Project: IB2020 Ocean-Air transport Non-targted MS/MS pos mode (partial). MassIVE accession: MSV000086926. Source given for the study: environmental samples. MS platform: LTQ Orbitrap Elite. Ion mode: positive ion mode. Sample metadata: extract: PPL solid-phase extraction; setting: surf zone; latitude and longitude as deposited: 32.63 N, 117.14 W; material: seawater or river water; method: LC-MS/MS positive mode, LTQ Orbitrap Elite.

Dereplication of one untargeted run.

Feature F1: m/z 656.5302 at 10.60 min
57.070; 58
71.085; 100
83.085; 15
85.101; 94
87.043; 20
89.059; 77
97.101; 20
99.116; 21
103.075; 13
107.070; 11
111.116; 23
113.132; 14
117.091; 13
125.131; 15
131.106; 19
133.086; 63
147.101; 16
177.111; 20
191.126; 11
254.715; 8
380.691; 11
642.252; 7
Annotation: C34H74NO10+; most likely C34H70O10 as [M+NH4]+. No structure assigned. Class: Organooxygen compounds.
Possible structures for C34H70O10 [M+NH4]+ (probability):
  CCCCCCCCCCCCOCC(C)OCC(C)OCC(C)OCC(C)OCCOCCOCCOCCOCCO 0.26
  CCCCCCCCCCCCCOCC(C)OCC(C)OCC(C)OCCOCCOCCOCCOCCOCCO 0.06
  none of these 0.68

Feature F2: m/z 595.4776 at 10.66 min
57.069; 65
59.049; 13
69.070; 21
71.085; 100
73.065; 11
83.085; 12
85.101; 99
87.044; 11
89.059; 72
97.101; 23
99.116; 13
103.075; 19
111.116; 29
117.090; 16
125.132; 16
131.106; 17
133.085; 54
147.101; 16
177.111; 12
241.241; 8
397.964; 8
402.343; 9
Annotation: C32H67O9+; most likely C32H66O9 as [M+H]+. No structure assigned. Class: Organooxygen compounds.
Possible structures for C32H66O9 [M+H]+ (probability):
  CCCCCCCCCCCCCCCCOCCOCCOCCOCCOCCOCCOCCOCCO 0.49
  none of these 0.51

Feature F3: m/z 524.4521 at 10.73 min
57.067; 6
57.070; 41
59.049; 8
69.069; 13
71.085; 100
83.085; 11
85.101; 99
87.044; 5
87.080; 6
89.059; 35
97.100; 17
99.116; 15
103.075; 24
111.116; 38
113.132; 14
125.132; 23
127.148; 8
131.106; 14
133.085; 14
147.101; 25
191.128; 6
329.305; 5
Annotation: C28H62NO7+; most likely C28H58O7 as [M+NH4]+. No structure assigned. Class: Organooxygen compounds.
Possible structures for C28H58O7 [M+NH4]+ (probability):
  CCCCCCCCCCCCCOCC(C)OCC(C)OCC(C)OCCOCCOCCO 0.21
  none of these 0.79

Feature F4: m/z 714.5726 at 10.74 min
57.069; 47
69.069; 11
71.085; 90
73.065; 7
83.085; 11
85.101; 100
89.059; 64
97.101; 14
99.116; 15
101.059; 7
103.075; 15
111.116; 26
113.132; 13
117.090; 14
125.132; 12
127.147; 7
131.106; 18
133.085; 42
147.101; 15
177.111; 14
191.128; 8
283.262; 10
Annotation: C37H80NO11+; most likely C37H76O11 as [M+NH4]+. No structure assigned. Class: Organooxygen compounds.

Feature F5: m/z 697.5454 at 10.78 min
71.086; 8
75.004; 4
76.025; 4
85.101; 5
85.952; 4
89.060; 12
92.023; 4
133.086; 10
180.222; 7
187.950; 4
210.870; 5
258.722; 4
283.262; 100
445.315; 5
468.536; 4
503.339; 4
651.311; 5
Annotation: The ion is C37H77O11+. This ion alone may not settle the call.

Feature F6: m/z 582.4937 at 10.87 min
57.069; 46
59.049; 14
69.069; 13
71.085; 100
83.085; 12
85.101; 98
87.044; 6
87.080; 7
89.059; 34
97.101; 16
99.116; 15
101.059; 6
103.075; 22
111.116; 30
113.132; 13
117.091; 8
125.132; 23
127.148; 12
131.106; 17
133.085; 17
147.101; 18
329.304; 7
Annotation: C31H68NO8+; most likely C31H64O8 as [M+NH4]+. No structure assigned. Class: Organooxygen compounds.
Possible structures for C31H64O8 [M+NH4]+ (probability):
  CCCCCCCCCCCCCOCC(C)OCC(C)OCC(C)OCC(C)OCCOCCOCCO 0.11
  CCCCCCCCCCCCCOCCOCC(C)OCC(C)OCC(C)OCC(C)OCCOCCO (in silico) 0.09
  none of these 0.80

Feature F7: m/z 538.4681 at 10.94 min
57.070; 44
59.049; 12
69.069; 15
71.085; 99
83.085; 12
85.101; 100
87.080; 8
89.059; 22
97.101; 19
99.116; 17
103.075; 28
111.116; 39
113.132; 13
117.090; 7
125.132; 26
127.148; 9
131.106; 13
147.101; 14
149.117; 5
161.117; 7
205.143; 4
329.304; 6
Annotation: C29H64NO7+; most likely C29H60O7 as [M+NH4]+. No structure assigned. Class: Organooxygen compounds.
Possible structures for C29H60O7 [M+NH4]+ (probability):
  CCCCCCCCCCCCCOCC(C)OCC(C)OCC(C)OCC(C)OCCOCCO 0.25
  CCCCCCCCCCCCCCOCC(C)OCC(C)OCC(C)OCCOCCOCCO 0.04
  CCCCCCCCCCCCCCCOCC(C)OCC(C)OCCOCCOCCOCCO 0.03
  none of these 0.68

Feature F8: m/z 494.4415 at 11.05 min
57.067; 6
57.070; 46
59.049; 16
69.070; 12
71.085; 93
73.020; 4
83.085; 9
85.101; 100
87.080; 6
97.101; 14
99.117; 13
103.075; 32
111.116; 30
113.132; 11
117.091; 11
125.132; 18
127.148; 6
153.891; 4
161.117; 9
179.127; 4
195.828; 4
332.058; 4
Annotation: C27H60NO6+; most likely C27H56O6 as [M+NH4]+. No structure assigned. Class: Organooxygen compounds.

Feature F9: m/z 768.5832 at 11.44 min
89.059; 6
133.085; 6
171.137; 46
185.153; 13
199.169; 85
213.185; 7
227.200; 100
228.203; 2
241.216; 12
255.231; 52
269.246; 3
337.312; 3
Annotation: C40H82NO12+; most likely C40H78O12 as [M+NH4]+. No structure assigned. Class: Glycerolipids.
Possible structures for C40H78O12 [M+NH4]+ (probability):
  CCCCCCCCCCCC(=O)OCCOCCOCCOCCOCCOCCOCCOCCOCCOC(=O)CCCCCCCCC 0.44
  CCCCCCCCCCCCCC(=O)OCCOCCOCCOCCOCCOCCOCCOCCOCCOC(=O)CCCCCCC (in silico) 0.08
  none of these 0.48

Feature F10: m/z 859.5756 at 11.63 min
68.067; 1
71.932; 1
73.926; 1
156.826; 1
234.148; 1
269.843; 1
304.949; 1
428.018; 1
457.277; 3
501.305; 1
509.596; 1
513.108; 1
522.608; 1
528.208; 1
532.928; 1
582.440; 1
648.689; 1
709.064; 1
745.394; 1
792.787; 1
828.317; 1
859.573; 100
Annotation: Unknown.

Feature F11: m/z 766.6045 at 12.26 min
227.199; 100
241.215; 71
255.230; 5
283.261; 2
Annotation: Unknown.

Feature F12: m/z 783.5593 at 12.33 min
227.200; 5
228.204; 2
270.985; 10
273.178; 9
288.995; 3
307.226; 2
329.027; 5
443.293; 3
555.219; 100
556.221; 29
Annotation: Unassigned.

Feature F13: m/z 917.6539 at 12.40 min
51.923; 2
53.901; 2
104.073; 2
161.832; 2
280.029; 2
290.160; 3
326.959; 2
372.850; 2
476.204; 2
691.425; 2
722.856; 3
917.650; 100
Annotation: No annotation.

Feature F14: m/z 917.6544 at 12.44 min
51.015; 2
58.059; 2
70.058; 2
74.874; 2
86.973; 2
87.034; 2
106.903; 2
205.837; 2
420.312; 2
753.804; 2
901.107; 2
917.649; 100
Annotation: No confident match or formula.

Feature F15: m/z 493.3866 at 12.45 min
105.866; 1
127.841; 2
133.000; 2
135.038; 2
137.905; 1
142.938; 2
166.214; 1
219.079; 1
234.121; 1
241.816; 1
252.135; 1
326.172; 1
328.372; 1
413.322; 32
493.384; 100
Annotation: Unassigned.

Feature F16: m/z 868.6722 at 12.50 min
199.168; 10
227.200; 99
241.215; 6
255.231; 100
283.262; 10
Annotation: C46H94NO13+; most likely C46H90O13 as [M+NH4]+. No structure assigned. Class: Glycerolipids.
Possible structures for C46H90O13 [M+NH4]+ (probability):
  CCCCCCCCCCCCCC(=O)OCCOCCOCCOCCOCCOCCOCCOCCOCCOCCOC(=O)CCCCCCCCCCC (in silico) 0.22
  none of these 0.78
